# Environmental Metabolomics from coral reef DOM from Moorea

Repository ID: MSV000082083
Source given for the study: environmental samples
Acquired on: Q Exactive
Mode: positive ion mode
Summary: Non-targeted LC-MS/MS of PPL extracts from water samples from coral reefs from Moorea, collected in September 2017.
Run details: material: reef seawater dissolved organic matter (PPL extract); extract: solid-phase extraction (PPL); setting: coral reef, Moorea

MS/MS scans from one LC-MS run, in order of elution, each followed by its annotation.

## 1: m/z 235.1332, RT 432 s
81.0702	11	C6H9+
91.0543	13	C7H7+
93.0700	14	C7H9+
105.0701	25	C8H9+
107.0857	16	C8H11+
109.0286	18	C6H5O2+
119.0858	28	C9H11+
123.0805	10	C8H11O+
129.0700	10	C10H9+
131.0857	17	C10H11+
133.0651	13	C9H9O+
133.1014	25	C10H13+
143.0857	12	C11H11+
145.1015	17
147.0806	22	C10H11O+
147.1171	27	C11H15+
151.0756	16	C9H11O2+
157.1016	21	C12H13+
159.1172	12	C12H15+
161.0601	21	C10H9O2+
161.0964	24	C11H13O+
161.1328	24	C12H17+
171.1172	12	C13H15+
175.0756	40	C11H11O2+
175.1120	38	C12H15O+
175.1483	12
176.0471	31
177.0914	27	C11H13O2+
179.0707	51	C10H11O3+
189.1277	26	C13H17O+
191.0706	14	C11H11O3+
193.1225	36	C12H17O2+
203.0703	22
203.1064	14	C13H15O2+
217.1228	25	C14H17O2+
235.1329	100	C14H19O3+ precursor
The ion is C14H19O3+.

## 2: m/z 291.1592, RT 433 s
81.0702	25	C6H9+
93.0701	26	C7H9+
95.0857	26	C7H11+
99.0442	30
101.0599	24
105.0701	33	C8H9+
107.0857	30	C8H11+
119.0857	33	C9H11+
121.1013	28	C9H13+
131.0858	37	C10H11+
133.1013	37	C10H13+
143.0858	39	C11H11+
145.1014	92
153.0549	45
157.1015	59	C12H13+
159.1171	54	C12H15+
161.0965	25	C11H13O+
169.1014	25
171.1171	44	C13H15+
173.0964	49	C12H13O+
175.1123	25	C12H15O+
185.0966	26	C13H13O+
185.1326	42	C14H17+
187.1120	32	C13H15O+
191.1071	30	C12H15O2+
199.1485	32
213.1277	30	C15H17O+
217.0865	49	C13H13O3+
227.1436	47	C16H19O+
231.1019	49	C14H15O3+
231.1381	38	C15H19O2+
245.1537	49	C16H21O2+
255.1376	48	C17H19O2+
273.1482	91	C17H21O3+
273.1838	26
291.1585	100	C17H23O4+ precursor
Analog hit: parthenolide | C=C1C(=O)OC2C1CCC(C)=CCCC1(C)OC21 | [M+H]+ | delta +42.0106 | +C2H2O. So [M+H]+ of C17H22O4. The formula is firmer than the structure.

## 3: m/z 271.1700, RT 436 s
81.0702	6	C6H9+
93.0701	5	C7H9+
95.0856	5	C7H11+
105.0700	8	C8H9+
107.0857	7	C8H11+
109.1014	5	C8H13+
119.0493	22	C8H7O+
119.0858	7	C9H11+
123.0806	6	C8H11O+
133.1013	7	C10H13+
143.0857	7	C11H11+
147.0807	4	C10H11O+
147.1171	5	C11H15+
151.0758	7	C9H11O2+
155.0859	5	C12H11+
157.1013	7	C12H13+
161.0963	8	C11H13O+
165.0914	5	C10H13O2+
169.1014	11	C13H13+
175.1121	6	C12H15O+
179.0706	8
179.1071	6	C11H15O2+
183.1020	8
183.1173	5	C14H15+
185.0963	7	C13H13O+
193.1226	8	C12H17O2+
195.1172	5	C15H15+
197.0964	7	C14H13O+
197.1328	32	C15H17+
203.1068	5	C13H15O2+
211.0966	5
211.1490	24	C16H19+
215.1071	55	C14H15O2+
221.1162	5
253.1601	36	C18H21O+
271.1696	100	C18H23O2+ precursor
The ion is C18H23O2+.

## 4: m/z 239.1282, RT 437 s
81.0702	3	C6H9+
85.0287	4
91.0544	5	C7H7+
93.0701	12	C7H9+
95.0493	3	C6H7O+
95.0857	4	C7H11+
97.0650	4
105.0337	9
105.0701	9	C8H9+
107.0857	25	C8H11+
109.0650	3	C7H9O+
109.1014	5	C8H13+
119.0858	9	C9H11+
121.0650	9	C8H9O+
121.1015	3
123.0443	4	C7H7O2+
123.0807	3	C8H11O+
125.0963	3
133.1014	32	C10H13+
135.1170	20	C10H15+
137.0601	4	C8H9O2+
137.0962	6	C9H13O+
147.0806	6	C10H11O+
147.1171	3
151.1121	4	C10H15O+
161.0964	39	C11H13O+
163.0757	7	C10H11O2+
165.0914	4	C10H13O2+
179.0728	6
179.1070	100	C11H15O2+
189.0917	4
193.1224	5	C12H17O2+
197.1173	3	C11H17O3+
207.1021	8
221.1168	5	C13H17O3+
239.1274	17	C13H19O4+ precursor
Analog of Loliolide (CC1(C)CC(O)CC2(C)OC(=O)C=C12); mass difference +42.0106, +C2H2O. Formula C13H18O4, [M+H]+. Likely change: an acetyl group added. The formula is firmer than the structure.

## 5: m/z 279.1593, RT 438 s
81.0702	35	C6H9+
93.0700	35	C7H9+
95.0857	38	C7H11+
99.0442	41	C5H7O2+
105.0701	39	C8H9+
107.0856	54	C8H11+
109.0650	33	C7H9O+
119.0858	46	C9H11+
121.1014	54	C9H13+
125.0964	34	C8H13O+
131.0857	52	C10H11+
133.1014	36	C10H13+
135.0806	39	C9H11O+
139.0392	35	C7H7O3+
145.1015	56
149.0963	28	C10H13O+
159.0808	76	C11H11O+
159.1170	52	C12H15+
161.0964	29	C11H13O+
173.0965	56	C12H13O+
173.1327	48	C13H17+
177.0913	41	C11H13O2+
187.1120	45	C13H15O+
191.1069	28	C12H15O2+
195.1020	37	C11H15O3+
201.1278	74	C14H17O+
205.0862	32	C12H13O3+
205.1226	34	C13H17O2+
219.1019	48	C13H15O3+
219.1381	56	C14H19O2+
229.1227	38	C15H17O2+
233.1538	36	C15H21O2+
243.1374	28
247.1329	43	C15H19O3+
261.1490	80	C16H21O3+
279.1593	100	C16H23O4+ precursor
Ion C16H23O4+, likely [M+H]+ of C16H22O4; structure open.

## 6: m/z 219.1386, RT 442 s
79.0545	2	C6H7+
81.0702	3	C6H9+
91.0544	4	C7H7+
93.0701	4	C7H9+
105.0701	6	C8H9+
107.0857	4	C8H11+
117.0700	5	C9H9+
119.0857	10	C9H11+
121.1014	3	C9H13+
131.0858	27	C10H11+
133.1015	6	C10H13+
135.0804	3	C9H11O+
137.0599	3	C8H9O2+
138.0631	2
142.0948	3
143.0856	3	C11H11+
144.0937	2
145.0652	3	C10H9O+
145.1014	38
147.1172	4	C11H15+
149.0966	3	C10H13O+
158.1093	5
159.0444	8
159.0807	9	C11H11O+
159.1171	12	C12H15+
161.0963	3	C11H13O+
163.0758	3	C10H11O2+
173.0966	2	C12H13O+
173.1328	100	C13H17+
177.0911	5	C11H13O2+
177.1274	2	C12H17O+
187.0760	2
191.1072	3	C12H15O2+
191.1433	23	C13H19O+
201.1277	7	C14H17O+
219.1385	76	C14H19O2+ precursor
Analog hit: parthenolide | C=C1C(=O)OC2C1CCC(C)=CCCC1(C)OC21 | [M+H-H2O]+ | delta -12.0000 | -C. Ion formula C14H19O2+. The link is tentative.

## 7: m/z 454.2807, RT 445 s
81.0702	12	C6H9+
85.0651	7	C5H9O+
91.0544	8	C7H7+
93.0701	11	C7H9+
98.0603	10	C5H8NO+
99.0444	9	C5H7O2+
105.0701	10	C8H9+
107.0857	12	C8H11+
109.0651	25	C7H9O+
117.0701	18	C9H9+
119.0858	12	C9H11+
121.0650	25	C8H9O+
121.1014	7	C9H13+
133.1014	15	C10H13+
135.0807	29	C9H11O+
147.1170	18	C11H15+
163.0757	46	C10H11O2+
164.1437	11	C11H18N+
165.1279	28	C11H17O+
175.1121	81	C12H15O+
180.1027	10	C10H14NO2+
181.1227	15	C11H17O2+
192.1023	14	C11H14NO2+
192.1386	98	C12H18NO+
193.1227	66	C12H17O2+
210.1493	47	C12H20NO2+
211.1326	9	C12H19O3+
212.1288	15	C11H18NO3+
224.1291	17	C12H18NO3+
228.1603	9	C12H22NO3+
372.2190	9
386.2334	16	C23H32NO4+
390.2293	8	C22H32NO5+
404.2443	53	C23H34NO5+
422.2549	100	C23H36NO6+
454.2799	29	C24H40NO7+ precursor
Ion C24H40NO7+, likely [M+H]+ of C24H39NO7; structure open.

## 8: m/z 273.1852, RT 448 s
81.0702	17	C6H9+
93.0700	21	C7H9+
95.0858	12	C7H11+
105.0702	21	C8H9+
107.0858	23	C8H11+
109.0650	12	C7H9O+
119.0858	19	C9H11+
121.0650	25	C8H9O+
121.1014	18	C9H13+
130.0654	12
131.0858	20	C10H11+
143.0859	22	C11H11+
145.1015	100
149.0603	12	C9H9O2+
149.0964	18	C10H13O+
157.1015	38	C12H13+
159.1172	23	C12H15+
163.1120	18	C11H15O+
169.1014	12	C13H13+
171.1171	27	C13H15+
173.0964	12	C12H13O+
181.0862	22
185.0966	14	C13H13O+
185.1326	16	C14H17+
189.1031	35
191.1070	30	C12H15O2+
197.1332	12	C15H17+
199.1127	13	C14H15O+
199.1486	38	C15H19+
209.0806	17
213.1284	23	C15H17O+
213.1640	21	C16H21+
227.1444	12	C16H19O+
241.1614	18
255.1385	16
273.1853	74	C18H25O2+ precursor
The ion is C18H25O2+.

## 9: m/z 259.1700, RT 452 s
81.0702	11	C6H9+
91.0543	5	C7H7+
93.0701	14	C7H9+
95.0857	8	C7H11+
99.0443	11	C5H7O2+
105.0701	13	C8H9+
107.0857	17	C8H11+
117.0700	4	C9H9+
119.0858	22	C9H11+
121.1014	12	C9H13+
131.0858	14	C10H11+
133.1015	10	C10H13+
143.0859	19	C11H11+
145.1015	31
149.0966	5	C10H13O+
157.1015	51	C12H13+
159.1172	17	C12H15+
161.0963	6	C11H13O+
171.1172	27	C13H15+
181.1017	5	C14H13+
183.1171	9	C14H15+
185.0969	11	C13H13O+
185.1328	46	C14H17+
187.1121	5	C13H15O+
197.1330	7	C15H17+
199.1126	9	C14H15O+
199.1486	37	C15H19+
203.1071	6	C13H15O2+
213.1284	5	C15H17O+
213.1642	56	C16H21+
217.1230	5	C14H17O2+
223.1489	10	C17H19+
227.1439	13	C16H19O+
231.1745	6	C16H23O+
241.1593	24	C17H21O+
259.1696	100	C17H23O2+ precursor
The ion is C17H23O2+.

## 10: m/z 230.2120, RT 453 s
79.0545	7	C6H7+
81.0702	29	C6H9+
83.0494	3
83.0858	35	C6H11+
85.0650	6	C5H9O+
85.1014	7	C6H13+
86.0603	3
93.0701	14	C7H9+
95.0857	43	C7H11+
97.0650	18	C6H9O+
97.1013	46	C7H13+
99.0806	5	C6H11O+
100.0758	7	C5H10NO+
107.0857	24	C8H11+
109.1014	17	C8H13+
111.0806	18	C7H11O+
111.1170	17	C8H15+
114.0915	7	C6H12NO+
115.0756	6	C6H11O2+
121.1014	61	C9H13+
123.1170	7	C9H15+
125.0963	19	C8H13O+
128.1072	4
129.0912	4	C7H13O2+
135.1170	32	C10H15+
137.1327	13	C10H17+
139.1120	17
149.1328	5	C11H17+
153.1277	7	C10H17O+
153.1640	4
177.1641	100	C13H21+
181.1226	8
195.1747	58	C13H23O+
212.2012	31	C13H26NO+
213.1852	6	C13H25O2+
230.2122	14	C13H28NO2+ precursor
Ion C13H28NO2+, likely [M+H]+ of C13H27NO2; structure open. Likely class: Fatty Acyls.
Ranked candidates for C13H27NO2 [M+H]+: NC(=O)CCCCCCCCCCCCO (in silico), p=0.07; 13-amino-tridecanoic acid, NCCCCCCCCCCCCC(=O)O, p=0.05; 12-aminotridecanoic acid, CC(N)CCCCCCCCCCC(=O)O, p=0.05; none of these, p=0.83

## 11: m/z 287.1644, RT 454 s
81.0702	22	C6H9+
93.0701	18	C7H9+
95.0856	14	C7H11+
105.0701	20	C8H9+
107.0857	19	C8H11+
109.0651	12	C7H9O+
109.1014	11	C8H13+
119.0857	26	C9H11+
131.0858	19	C10H11+
135.0807	14	C9H11O+
143.0858	18	C11H11+
145.1014	22
147.0807	16	C10H11O+
149.0966	12	C10H13O+
157.1015	40	C12H13+
159.0807	18	C11H11O+
159.1172	11	C12H15+
171.1171	19	C13H15+
173.0964	12	C12H13O+
177.0916	13	C11H13O2+
183.1170	19	C14H15+
185.0966	18	C13H13O+
185.1327	30	C14H17+
195.1173	44	C15H15+
199.1122	12	C14H15O+
199.1484	23	C15H19+
209.1332	74	C16H17+
211.1120	23	C15H15O+
213.1278	44	C15H17O+
227.1437	94	C16H19O+
237.1307	19
255.1389	77	C17H19O2+
269.1281	18
269.1544	18	C18H21O2+
269.2267	14
287.1647	100	C18H23O3+ precursor
The ion is C18H23O3+.

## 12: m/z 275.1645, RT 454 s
81.0702	5	C6H9+
95.0857	5	C7H11+
105.0701	10	C8H9+
107.0857	6	C8H11+
119.0858	12	C9H11+
131.0859	6	C10H11+
133.1014	11	C10H13+
143.0859	6	C11H11+
145.1014	8
147.0807	7	C10H11O+
147.1172	6	C11H15+
155.0859	5	C12H11+
157.1016	8	C12H13+
159.0809	8	C11H11O+
159.1173	6	C12H15+
161.0964	25	C11H13O+
165.0915	6
169.1013	7	C13H13+
171.1170	6	C13H15+
173.0965	11	C12H13O+
173.1329	6	C13H17+
175.1122	6	C12H15O+
183.1172	7	C14H15+
187.1122	7	C13H15O+
197.1330	8	C15H17+
201.0919	5	C13H13O2+
201.1279	7	C14H17O+
211.1484	7	C16H19+
213.1281	4	C15H17O+
215.1080	6	C14H15O2+
215.1436	13	C15H19O+
229.1238	5
229.1593	9	C16H21O+
239.1438	11	C17H19O+
257.1542	21	C17H21O2+
275.1645	100	C17H23O3+ precursor
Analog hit: parthenolide | C=C1C(=O)OC2C1CCC(C)=CCCC1(C)OC21 | [M+H]+ | delta +26.0157 | +C2H2. Formula C17H22O3, [M+H]+. Treat the relationship as a lead only.

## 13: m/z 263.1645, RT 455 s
81.0703	7	C6H9+
93.0702	9	C7H9+
95.0858	6	C7H11+
105.0702	9	C8H9+
107.0858	9	C8H11+
119.0858	13	C9H11+
121.1016	6	C9H13+
131.0857	8	C10H11+
133.1014	10	C10H13+
135.0807	8	C9H11O+
143.0858	11	C11H11+
145.1014	11
147.0807	16	C10H11O+
157.1013	11	C12H13+
159.1171	9	C12H15+
161.0967	16	C11H13O+
171.0811	5
171.1171	9	C13H15+
175.0761	5	C11H11O2+
175.1122	9	C12H15O+
185.0966	14	C13H13O+
185.1326	10	C14H17+
189.0914	15	C12H13O2+
189.1278	7	C13H17O+
191.0705	16
203.0710	6
203.1069	17	C13H15O2+
203.1437	12	C14H19O+
207.1017	7
217.1230	10	C14H17O2+
217.1585	6	C15H21O+
227.1438	6	C16H19O+
231.1009	8
245.1173	9
245.1542	18	C16H21O2+
263.1646	100	C16H23O3+ precursor
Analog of parthenolide (C=C1C(=O)OC2C1CCC(C)=CCCC1(C)OC21); mass difference +14.0157, +CH2. Likely C16H22O3, observed as [M+H]+. The scaffold is a hypothesis.

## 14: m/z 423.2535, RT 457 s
81.0702	15	C6H9+
93.0701	19	C7H9+
95.0494	12	C6H7O+
105.0700	21	C8H9+
107.0857	21	C8H11+
109.0649	12	C7H9O+
109.1014	13	C8H13+
119.0857	22	C9H11+
121.1013	16	C9H13+
123.0807	12	C8H11O+
131.0856	13	C10H11+
133.1012	14	C10H13+
135.0807	10	C9H11O+
143.0858	16	C11H11+
145.1014	21
147.0806	12	C10H11O+
151.0756	21	C9H11O2+
157.1015	28	C12H13+
159.0808	11	C11H11O+
159.1171	15	C12H15+
161.0966	10	C11H13O+
165.0914	16	C10H13O2+
169.1012	15	C13H13+
171.1170	18	C13H15+
183.1169	13	C14H15+
185.0967	10	C13H13O+
189.1277	11	C13H17O+
197.0966	10	C14H13O+
197.1329	19	C15H17+
203.1435	16	C14H19O+
215.1071	13	C14H15O2+
221.1551	12
225.1283	13	C16H17O+
229.1230	11	C15H17O2+
243.1390	11	C16H19O2+
423.2545	100	C27H35O4+ precursor
The ion is C27H35O4+.

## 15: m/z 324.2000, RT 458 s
81.0701	9	C6H9+
91.0544	9	C7H7+
93.0702	8	C7H9+
95.0856	8	C7H11+
99.0443	18	C5H7O2+
105.0371	14	C4H9OS+
105.0701	11	C8H9+
107.0858	9	C8H11+
109.1015	9	C8H13+
119.0858	15	C9H11+
121.1016	8	C9H13+
122.0633	7	C4H12NOS+
123.0807	8	C8H11O+
133.1012	20	C10H13+
138.1280	9	C9H16N+
145.1013	9
157.1016	11	C12H13+
159.1170	9	C12H15+
161.0964	7	C11H13O+
175.1486	21	C13H19+
187.1489	7	C14H19+
199.1323	9
203.1435	7	C14H19O+
211.1485	7	C16H19+
228.1470	7
229.1587	7	C16H21O+
257.1543	9
260.2011	100	C17H26NO+
271.1697	8
274.1812	8	C17H24NO2+
275.1282	7
289.1434	13
289.1801	19
292.1561	11
307.1542	16
307.1906	14
The ion is C18H30NO2S+.

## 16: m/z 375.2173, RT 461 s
81.0702	60	C6H9+
91.0544	30	C7H7+
93.0701	41	C7H9+
95.0493	24	C6H7O+
95.0857	33	C7H11+
105.0702	41	C8H9+
107.0857	41	C8H11+
109.1015	36	C8H13+
119.0859	43	C9H11+
121.1016	25	C9H13+
131.0858	62	C10H11+
133.1014	36	C10H13+
143.0858	33	C11H11+
145.1013	50
151.0757	59	C9H11O2+
157.1014	41	C12H13+
159.0809	58	C11H11O+
159.1172	33	C12H15+
169.1014	39	C13H13+
171.1170	32	C13H15+
177.0914	64	C11H13O2+
183.1171	33	C14H15+
185.1324	30	C14H17+
195.1175	40	C15H15+
199.1117	30	C14H15O+
209.1333	36	C16H17+
213.1279	38	C15H17O+
229.1231	26	C15H17O2+
241.1226	34	C16H17O2+
255.1385	24	C17H19O2+
269.1904	33	C19H25O+
283.1336	24
297.1852	54	C20H25O2+
315.1959	27	C20H27O3+
357.2075	100	C22H29O4+
375.2165	71	C22H31O5+ precursor
The ion is C22H31O5+.

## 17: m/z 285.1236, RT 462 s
81.0703	3	C6H9+
93.0701	3	C7H9+
95.0856	3	C7H11+
105.0701	3	C8H9+
107.0857	3	C8H11+
109.1014	4	C8H13+
119.0858	3	C9H11+
121.1013	2	C9H13+
122.0602	2
131.0858	2	C10H11+
133.1014	4	C10H13+
141.0549	2
143.0857	2
145.1013	3
147.1172	3
157.1014	3	C12H13+
159.1170	3	C12H15+
164.0709	4	C9H10NO2+
171.1170	2	C13H15+
175.1123	2	C12H15O+
183.1170	2	C14H15+
188.1073	3	C12H14NO+
190.0865	4	C11H12NO2+
197.1330	2
202.0865	14	C12H12NO2+
202.1227	4	C13H16NO+
211.1488	2
217.1229	2	C14H17O2+
230.1180	19	C14H16NO2+
235.1333	4
239.1183	54	C15H15N2O+
257.1301	2
258.1128	49	C15H16NO3+
267.1133	20	C16H15N2O2+
267.2111	4
285.1235	100	C16H17N2O3+ precursor
Ion C16H17N2O3+, likely [M+H]+ of C16H16N2O3; structure open.

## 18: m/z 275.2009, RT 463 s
81.0702	41	C6H9+
93.0701	24	C7H9+
95.0856	38	C7H11+
105.0701	100	C8H9+
107.0857	29	C8H11+
109.1014	22	C8H13+
115.0755	36	C6H11O2+
119.0857	60	C9H11+
121.1014	21	C9H13+
131.0857	26	C10H11+
133.1013	36	C10H13+
143.0859	19	C11H11+
145.1015	47
147.1171	98	C11H15+
157.1015	36	C12H13+
159.0810	21	C11H11O+
159.1171	46	C12H15+
161.0966	21	C11H13O+
169.1014	34
171.1171	22	C13H15+
173.0964	31	C12H13O+
173.1328	41	C13H17+
183.1170	52
187.1120	30	C13H15O+
193.1228	35	C12H17O2+
197.1329	38	C15H17+
199.1484	22	C15H19+
201.1275	29	C14H17O+
201.1641	47	C15H21+
215.1075	20
215.1436	35	C15H19O+
225.1647	44	C17H21+
229.1593	22	C16H21O+
243.1746	71	C17H23O+
257.1542	41
275.2011	87	C18H27O2+ precursor
The ion is C18H27O2+.
